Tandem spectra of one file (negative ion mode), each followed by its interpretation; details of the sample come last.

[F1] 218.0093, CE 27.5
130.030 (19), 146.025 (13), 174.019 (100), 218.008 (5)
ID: Ion C10H4NO5-, likely [M-H]- of C10H5NO5; structure open.

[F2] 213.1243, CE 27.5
58.030 (100, C2H4NO- loss of C8H13NO2), 61.004 (8), 126.129 (17, C8H16N- loss of C2HNO3), 142.051 (18, C6H8NO3- loss of C4H9N), 152.108 (7, C9H14NO- loss of CH3NO2), 169.135 (19, C9H17N2O- loss of CO2), 170.119 (11, C9H16NO2- loss of HNCO), 213.124 (11, precursor)
ID: Composition C10H17N2O3-; not identified further. Likely class: Carboxylic acids and derivatives.

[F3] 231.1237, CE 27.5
59.014 (31, C2H3O2- loss of C9H16O3), 96.960 (10), 152.035 (11), 169.123 (27, C10H17O2- loss of CH2O3), 171.103 (100, C9H15O3- loss of C2H4O2), 213.113 (10, C11H17O4- loss of H2O), 231.123 (66, precursor)
ID: Composition C11H19O5-; not identified further. Likely class: Hydroxy acids and derivatives.

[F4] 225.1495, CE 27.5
59.014 (5, C2H3O2- loss of C11H18O), 61.988 (1), 65.003 (1, C4HO- loss of C9H20O2), 68.998 (1, C3HO2- loss of C10H20O), 83.050 (1, C5H7O- loss of C8H14O2), 93.034 (3, C6H5O- loss of C7H16O2), 97.030 (1, C5H5O2- loss of C8H16O), 109.066 (1, C7H9O- loss of C6H12O2), 137.025 (1), 163.113 (2, C11H15O- loss of C2H6O2), 163.149 (1, C12H19- loss of CH2O3), 181.123 (2, C11H17O2- loss of C2H4O), 195.029 (1), 195.139 (7, C12H19O2- loss of CH2O), 197.155 (4, C12H21O2- loss of CO), 207.103 (6), 207.139 (22, C13H19O2- loss of H2O), 208.143 (1), 210.054 (1), 225.149 (100, precursor)
ID: Composition C13H21O3-; not identified further.

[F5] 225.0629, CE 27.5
83.025 (100, C3H3N2O- loss of C5H6N2O3), 140.046 (6, C5H6N3O2- loss of C3H3NO2), 168.041 (33, C6H6N3O3- loss of C2H3NO), 225.062 (47, precursor)
ID: Ion C8H9N4O4-, likely [M-H]- of C8H10N4O4; structure open.
Ranked candidates for C8H10N4O4 [M-H]-: 1,3,7-trimethyl-5-hydroxyisourate, CN1C(=O)N(C)C2=NC(=O)N(C)C2(O)C1=O (8%); N-(6-formamido-3-methyl-2,4-dioxopyrimidin-1-yl)acetamide, CC(=O)Nn1c(NC=O)cc(=O)n(C)c1=O (4%); 9-hydroxy-1,3,7-trimethylpurine-2,6,8-trione, Cn1c(=O)c2c(n(C)c1=O)n(O)c(=O)n2C (4%); CC(=O)N1C(=O)NC2NC(=O)N(C(C)=O)C21 (3%); not listed (81%)

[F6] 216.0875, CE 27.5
72.009 (38, C2H2NO2- loss of C7H12O3), 98.025 (12, C4H4NO2- loss of C5H10O3), 144.030 (100, C5H6NO4- loss of C4H8O), 216.088 (5, precursor)
ID: Ion C9H14NO5-, likely [M-H]- of C9H15NO5; structure open.

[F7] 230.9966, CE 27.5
79.957 (4), 95.952 (4), 107.050 (42, C7H7O- loss of CO5S), 151.040 (100, C8H7O3- loss of SO3), 230.997 (67, precursor)
ID: Ion C8H7O6S-, likely [M-H]- of C8H8O6S; structure open.
Ranked candidates for C8H8O6S [M-H]-: 2-[4-(sulfooxy)phenyl]acetic acid, O=C(O)Cc1ccc(OS(=O)(=O)O)cc1 (35%); 3-Hydroxyphenylaceitic acid sulfate, O=C(O)Cc1cccc(OS(=O)(=O)O)c1 (4%); not listed (61%)

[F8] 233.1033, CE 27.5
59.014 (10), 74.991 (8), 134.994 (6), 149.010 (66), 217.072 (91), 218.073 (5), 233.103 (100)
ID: Unknown.

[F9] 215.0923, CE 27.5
125.097 (7, C8H13O- loss of C2H2O4), 127.113 (5, C8H15O- loss of C2O4), 143.107 (6, C8H15O2- loss of C2O3), 166.000 (5), 171.103 (100, C9H15O3- loss of CO2), 175.005 (4), 215.092 (85, precursor)
ID: Ion C10H15O5-, likely [M-H]- of C10H16O5; structure open.

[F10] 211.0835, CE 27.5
83.025 (4, C3H3N2O- loss of C5H8N2O2), 97.041 (26, C4H5N2O- loss of C4H6N2O2), 110.036 (13, C4H4N3O- loss of C4H7NO2), 136.051 (2, C6H6N3O- loss of C2H5NO2), 154.062 (3, C6H8N3O2- loss of C2H3NO), 168.065 (26, C6H8N4O2-•), 183.089 (12, C7H11N4O2- loss of CO), 193.073 (2, C8H9N4O2- loss of H2O), 196.060 (1), 211.083 (100, precursor)
ID: Ion C8H11N4O3-, likely [M-H]- of C8H12N4O3; structure open.
Ranked candidates for C8H12N4O3 [M-H]-: CN(C=O)c1c(N)n(C)c(=O)n(C)c1=O (30%); 8-hydroxy-1,3,7-trimethyl-8,9-dihydropurine-2,6-dione, CN1c2c(n(C)c(=O)n(C)c2=O)NC1O (4%); not listed (66%)

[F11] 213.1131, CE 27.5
151.113 (13, C10H15O- loss of CH2O3), 169.123 (100, C10H17O2- loss of CO2), 213.113 (18, precursor)
ID: Ion C11H17O4-, likely [M-H]- of C11H18O4; structure open.

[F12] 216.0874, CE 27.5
72.009 (40, C2H2NO2- loss of C7H12O3), 98.025 (13, C4H4NO2- loss of C5H10O3), 100.040 (4, C4H6NO2- loss of C5H8O3), 144.030 (100, C5H6NO4- loss of C4H8O), 216.087 (6, precursor)
ID: Ion C9H14NO5-, likely [M-H]- of C9H15NO5; structure open.

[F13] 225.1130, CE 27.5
59.014 (8, C2H3O2- loss of C10H14O2), 61.988 (4), 65.003 (4, C4HO- loss of C8H16O3), 93.035 (4, C6H5O- loss of C6H12O3), 97.030 (9, C5H5O2- loss of C7H12O2), 109.066 (20, C7H9O- loss of C5H8O3), 135.082 (4, C9H11O- loss of C3H6O3), 142.027 (4), 163.113 (16, C11H15O- loss of CH2O3), 181.123 (13, C11H17O2- loss of CO2), 207.102 (72, C12H15O3- loss of H2O), 208.106 (3), 225.113 (100, precursor)
ID: Ion C12H17O4-, likely [M-H]- of C12H18O4; structure open.
Ranked candidates for C12H18O4 [M-H]-: 7-(2-hydroxy-5-oxocyclopenten-1-yl)heptanoic acid, O=C(O)CCCCCCC1=C(O)CCC1=O (16%); 6-(2-formyl-5-oxocyclopentyl)hexanoic acid, O=CC1CCC(=O)C1CCCCCC(=O)O (7%); 7-(4-hydroxy-5-oxocyclopenten-1-yl)heptanoic acid, O=C(O)CCCCCCC1=CCC(O)C1=O (3%); not listed (74%)

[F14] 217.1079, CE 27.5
59.014 (15, C2H3O2- loss of C8H14O3), 127.113 (2, C8H15O- loss of C2H2O4), 137.097 (2, C9H13O- loss of CH4O4), 155.108 (35, C9H15O2- loss of CH2O3), 171.103 (43, C9H15O3- loss of CH2O2), 189.020 (4), 199.097 (6, C10H15O4- loss of H2O), 217.108 (100, precursor)
ID: Composition C10H17O5-; not identified further.

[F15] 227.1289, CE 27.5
83.050 (7, C5H7O- loss of C7H12O3), 84.022 (4), 163.113 (5, C11H15O- loss of CH2O2 + H2O), 165.128 (5, C11H17O- loss of CH2O3), 199.134 (5, C11H19O3- loss of CO), 209.118 (100, C12H17O3- loss of H2O), 210.122 (4), 227.129 (10, precursor)
ID: Composition C12H19O4-; not identified further.

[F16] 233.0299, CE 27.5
57.034 (6, C3H5O- loss of C5H4O7), 59.014 (100, C2H3O2- loss of C6H6O6), 67.019 (4, C4H3O- loss of C4H6O7), 71.014 (24, C3H3O2- loss of C5H6O6), 78.959 (13), 83.014 (5, C4H3O2- loss of C4H6O6), 85.029 (7, C4H5O2- loss of C4H4O6), 93.035 (11, C6H5O- loss of C2H4O7), 96.960 (17), 96.970 (27), 99.009 (6, C4H3O3- loss of C4H6O5), 109.029 (25, C6H5O2- loss of C2H4O6), 111.009 (10, C5H3O3- loss of C3H6O5), 129.019 (16, C5H5O4- loss of C3H4O4), 153.019 (36, C7H5O4- loss of CH4O4), 173.045 (17), 214.965 (8)
ID: Ion C8H9O8-, likely [M-H]- of C8H10O8; structure open.

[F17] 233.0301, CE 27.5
57.034 (7, C3H5O- loss of C5H4O7), 59.014 (100, C2H3O2- loss of C6H6O6), 67.019 (5, C4H3O- loss of C4H6O7), 71.014 (25, C3H3O2- loss of C5H6O6), 73.029 (4, C3H5O2- loss of C5H4O6), 78.959 (8), 83.014 (6, C4H3O2- loss of C4H6O6), 85.030 (6, C4H5O2- loss of C4H4O6), 93.035 (14, C6H5O- loss of C2H4O7), 96.960 (11), 96.970 (20), 99.009 (10, C4H3O3- loss of C4H6O5), 109.029 (14, C6H5O2- loss of C2H4O6), 111.009 (10, C5H3O3- loss of C3H6O5), 129.019 (18, C5H5O4- loss of C3H4O4), 153.019 (21, C7H5O4- loss of CH4O4), 173.045 (19), 214.965 (5)
ID: Ion C8H9O8-, likely [M-H]- of C8H10O8; structure open.

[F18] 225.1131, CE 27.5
59.014 (7, C2H3O2- loss of C10H14O2), 97.029 (9, C5H5O2- loss of C7H12O2), 109.066 (27, C7H9O- loss of C5H8O3), 110.037 (4), 135.081 (4, C9H11O- loss of C3H6O3), 142.027 (5), 163.113 (21, C11H15O- loss of CH2O3), 181.123 (13, C11H17O2- loss of CO2), 207.102 (78, C12H15O3- loss of H2O), 208.106 (4), 225.113 (100, precursor)
ID: Level 3: related to the [M-H]- ion of 5-(4-methyl-5-oxo-2H-furan-3-yl)pentanoic acid, CC1=C(CCCCC(=O)O)COC1=O, with +C2H4 (+28.0313 Da). That gives C12H18O4 ([M-H]-). The formula is firmer than the structure.

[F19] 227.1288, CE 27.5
165.128 (21, C11H17O- loss of CH2O3), 183.139 (100, C11H19O2- loss of CO2), 209.118 (6, C12H17O3- loss of H2O), 227.129 (24, precursor)
ID: Composition C12H19O4-; not identified further. Likely class: Fatty Acyls.

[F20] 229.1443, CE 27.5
57.034 (1, C3H5O- loss of C9H16O3), 79.957 (2), 83.050 (1, C5H7O- loss of C7H14O3), 85.029 (1, C4H5O2- loss of C8H16O2), 125.097 (2, C8H13O- loss of C4H8O3), 127.113 (4, C8H15O- loss of C4H6O3), 155.144 (1, C10H19O- loss of C2H2O3), 165.128 (1, C11H17O- loss of CH2O2 + H2O), 167.144 (2, C11H19O- loss of CH2O3), 171.103 (4, C9H15O3- loss of C3H6O), 183.139 (1, C11H19O2- loss of CH2O2), 185.072 (1), 193.124 (1, C12H17O2- loss of 2 H2O), 209.118 (3), 211.134 (10, C12H19O3- loss of H2O), 229.144 (100, precursor)
ID: Composition C12H21O4-; not identified further.

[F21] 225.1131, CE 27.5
97.030 (9, C5H5O2- loss of C7H12O2), 99.009 (4), 109.066 (4, C7H9O- loss of C5H8O3), 110.037 (4), 142.027 (3), 163.113 (9, C11H15O- loss of CH2O3), 181.123 (28, C11H17O2- loss of CO2), 207.102 (63, C12H15O3- loss of H2O), 208.105 (4), 225.113 (100, precursor)
ID: Level 3: related to the [M-H]- ion of 5-(4-methyl-5-oxo-2H-furan-3-yl)pentanoic acid, CC1=C(CCCCC(=O)O)COC1=O, with +C2H4 (+28.0313 Da). Ion C12H17O4-, neutral C12H18O4. The link is tentative. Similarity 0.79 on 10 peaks.

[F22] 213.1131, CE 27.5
151.113 (12, C10H15O- loss of CH2O3), 169.123 (100, C10H17O2- loss of CO2), 213.113 (22, precursor)
ID: Ion C11H17O4-, likely [M-H]- of C11H18O4; structure open.

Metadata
Source given for the study: Coffea arabica
Mass spectrometer: Q Exactive
Data set: Reference metabolome of Coffea arabica, several tissues, redundant spectra removed
